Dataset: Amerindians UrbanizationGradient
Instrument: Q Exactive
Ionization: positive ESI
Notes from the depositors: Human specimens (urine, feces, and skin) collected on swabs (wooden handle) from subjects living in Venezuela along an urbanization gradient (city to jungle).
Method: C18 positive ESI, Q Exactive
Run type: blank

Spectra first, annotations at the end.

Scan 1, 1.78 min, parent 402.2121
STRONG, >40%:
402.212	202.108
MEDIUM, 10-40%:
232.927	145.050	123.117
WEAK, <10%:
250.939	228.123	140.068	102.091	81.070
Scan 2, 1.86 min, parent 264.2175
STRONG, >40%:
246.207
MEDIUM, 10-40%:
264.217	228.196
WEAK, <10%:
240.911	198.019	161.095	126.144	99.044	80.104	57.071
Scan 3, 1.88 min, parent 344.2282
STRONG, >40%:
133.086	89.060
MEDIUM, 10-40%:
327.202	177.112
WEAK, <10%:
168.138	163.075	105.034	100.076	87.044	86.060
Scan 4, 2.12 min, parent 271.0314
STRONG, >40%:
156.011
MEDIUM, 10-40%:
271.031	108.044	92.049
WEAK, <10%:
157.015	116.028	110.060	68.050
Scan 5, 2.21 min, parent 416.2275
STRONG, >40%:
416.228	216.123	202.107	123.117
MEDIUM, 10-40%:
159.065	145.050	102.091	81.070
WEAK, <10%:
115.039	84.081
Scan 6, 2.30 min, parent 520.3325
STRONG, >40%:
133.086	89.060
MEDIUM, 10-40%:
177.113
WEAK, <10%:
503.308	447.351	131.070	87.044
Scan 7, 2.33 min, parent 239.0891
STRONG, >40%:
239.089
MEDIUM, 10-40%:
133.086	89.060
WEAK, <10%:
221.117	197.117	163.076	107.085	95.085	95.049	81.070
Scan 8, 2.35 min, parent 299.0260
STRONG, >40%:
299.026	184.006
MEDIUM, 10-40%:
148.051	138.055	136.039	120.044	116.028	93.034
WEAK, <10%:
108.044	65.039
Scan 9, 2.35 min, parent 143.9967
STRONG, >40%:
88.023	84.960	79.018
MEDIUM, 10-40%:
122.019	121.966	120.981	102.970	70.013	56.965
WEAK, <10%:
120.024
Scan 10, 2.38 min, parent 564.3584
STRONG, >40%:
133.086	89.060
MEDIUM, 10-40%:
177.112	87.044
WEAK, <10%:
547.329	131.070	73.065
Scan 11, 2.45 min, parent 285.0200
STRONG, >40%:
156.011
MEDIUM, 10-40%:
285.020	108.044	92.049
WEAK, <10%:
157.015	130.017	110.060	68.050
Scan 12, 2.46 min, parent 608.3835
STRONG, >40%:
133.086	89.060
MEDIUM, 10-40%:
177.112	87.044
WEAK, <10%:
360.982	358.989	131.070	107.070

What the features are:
1 (402.2121): Likely formula C19H31NO8 ([M+H]+, ion C19H32NO8+). Class: Carboxylic acids and derivatives. Estimated probability 0.96.
Ranked candidates for C19H31NO8 [M+H]+: CC1(C)CC(OC(=O)CCC(=O)O)CC(C)(C)N1CCOC(=O)CCC(=O)O (in silico) 0.22; not listed 0.78
Peak formulas, by exact mass: 81.070 = C6H9+; 102.091 = C5H12NO+; 123.117 = C9H15+; 145.050 = C6H9O4+; 202.108 = C9H16NO4+; 228.123 = C11H18NO4+; 402.212 = C19H32NO8+ (precursor)
2 (264.2175): Likely formula C13H29NO4 ([M+H]+, ion C13H30NO4+).
Peak formulas, by exact mass: 57.071 = C4H9+; 99.044 = C5H7O2+; 228.196 = C13H26NO2+ (loss of 2 H2O); 246.207 = C13H28NO3+ (loss of H2O); 264.217 = C13H30NO4+ (precursor)
3 (344.2282): [M+NH4]+ of C14H30O8: heptaethylene glycol, OCCOCCOCCOCCOCCOCCOCCO. Class: Organooxygen compounds.
Ranked candidates for C14H30O8 [M+NH4]+: heptaethylene glycol, OCCOCCOCCOCCOCCOCCOCCO 0.94; not listed 0.06
Peak formulas, by exact mass: 89.060 = C4H9O2+ (*CCOCCO); 133.086 = C6H13O3+ (*CCOCCOCCO); 163.075 = C10H11O2+; 168.138 = C10H18NO+; 177.112 = C8H17O4+ (*CCOCCOCCOCCO); 327.202 = C14H31O8+ (loss of NH3)
4 (271.0314): [M+H]+ of sulfamethizole (C9H10N4O2S2); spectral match. Cc1nnc(NS(=O)(=O)c2ccc(N)cc2)s1. Belongs to Benzenoids > Benzene and substituted derivatives.
Peak formulas, by exact mass: 92.049 = C6H6N+ (*c1ccc(N)cc1); 108.044 = C6H6NO+; 110.060 = C6H8NO+; 116.028 = C3H6N3S+; 156.011 = C6H6NO2S+ (*S(=O)(=O)c1ccc(N)cc1); 271.031 = C9H11N4O2S2+ (precursor)
5 (416.2275): Likely formula C20H33NO8 ([M+H]+, ion C20H34NO8+). Estimated probability 0.95.
Peak formulas, by exact mass: 81.070 = C6H9+; 84.081 = C5H10N+; 102.091 = C5H12NO+; 115.039 = C5H7O3+; 123.117 = C9H15+; 145.050 = C6H9O4+; 159.065 = C7H11O4+; 202.107 = C9H16NO4+; 216.123 = C10H18NO4+; 416.228 = C20H34NO8+ (precursor)
6 (520.3325): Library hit: undecaethylene glycol; C22H46O12; [M+NH4]+; OCCOCCOCCOCCOCCOCCOCCOCCOCCOCCOCCO.
Peak formulas, by exact mass: 87.044 = C4H7O2+; 89.060 = C4H9O2+ (*CCOCCO); 131.070 = C6H11O3+; 133.086 = C6H13O3+ (*CCOCCOCCO); 177.113 = C8H17O4+ (*CCOCCOCCOCCO); 503.308 = C22H47O12+ (loss of NH3)
7 (239.0891): Ion formula C10H16NaO5+; adduct and structure open. Another ion of the same compound would help confirm this.
Peak formulas, by exact mass: 81.070 = C6H9+; 89.060 = C4H9O2+; 95.049 = C6H7O+; 95.085 = C7H11+; 107.085 = C8H11+; 133.086 = C6H13O3+; 163.076 = C10H11O2+ (loss of H5NaO3); 239.089 = C10H16NaO5+ (precursor)
8 (299.0260): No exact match. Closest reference: sulfamethizole, Cc1nnc(NS(=O)(=O)c2ccc(N)cc2)s1 ([M+H]+ 271.0318), shifted by +27.9949 (+CO). (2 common, 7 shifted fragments) Ion C10H11N4O3S2+, neutral C10H10N4O3S2. Treat the relationship as a lead only.
Peak formulas, by exact mass: 65.039 = C5H5+; 93.034 = C6H5O+; 108.044 = C6H6NO+; 116.028 = C3H6N3S+; 120.044 = C7H6NO+; 136.039 = C7H6NO2+; 138.055 = C7H8NO2+; 148.051 = C7H6N3O+; 184.006 = C7H6NO3S+; 299.026 = C10H11N4O3S2+ (precursor)
9 (143.9967): Not annotated.
10 (564.3584): C24H50O13, seen as [M+NH4]+. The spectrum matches dodecaethylene glycol, C(COCCOCCOCCOCCOCCOCCOCCOCCO)OCCOCCOCCO (MSI level 2).
Peak formulas, by exact mass: 73.065 = C4H9O+; 87.044 = C4H7O2+; 89.060 = C4H9O2+ (*CCOCCO); 131.070 = C6H11O3+; 133.086 = C6H13O3+ (*CCOCCOCCO); 177.112 = C8H17O4+ (*CCOCCOCCOCCO)
11 (285.0200): C10H9ClN4O2S, seen as [M+H]+. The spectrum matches Sulfachloropyridazine, Nc1ccc(S(=O)(=O)Nc2ccc(Cl)nn2)cc1 (MSI level 2). Ambiguous: Sulfaclozine (Nc1ccc(S(=O)(=O)Nc2cncc(Cl)n2)cc1) fits too. Belongs to Benzene and substituted derivatives.
Peak formulas, by exact mass: 68.050 = C4H6N+; 92.049 = C6H6N+; 108.044 = C6H6NO+; 110.060 = C6H8NO+; 130.017 = C4H5ClN3+; 156.011 = C6H6NO2S+; 285.020 = C10H10ClN4O2S+ (precursor)
12 (608.3835): Formula C26H54O14, ion [M+NH4]+. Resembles HO-PEG13-OH (OCCOCCOCCOCCOCCOCCOCCOCCOCCOCCOCCOCCOCCO) but not peak for peak; possibly an isomer.
Peak formulas, by exact mass: 87.044 = C4H7O2+; 89.060 = C4H9O2+; 133.086 = C6H13O3+; 177.112 = C8H17O4+
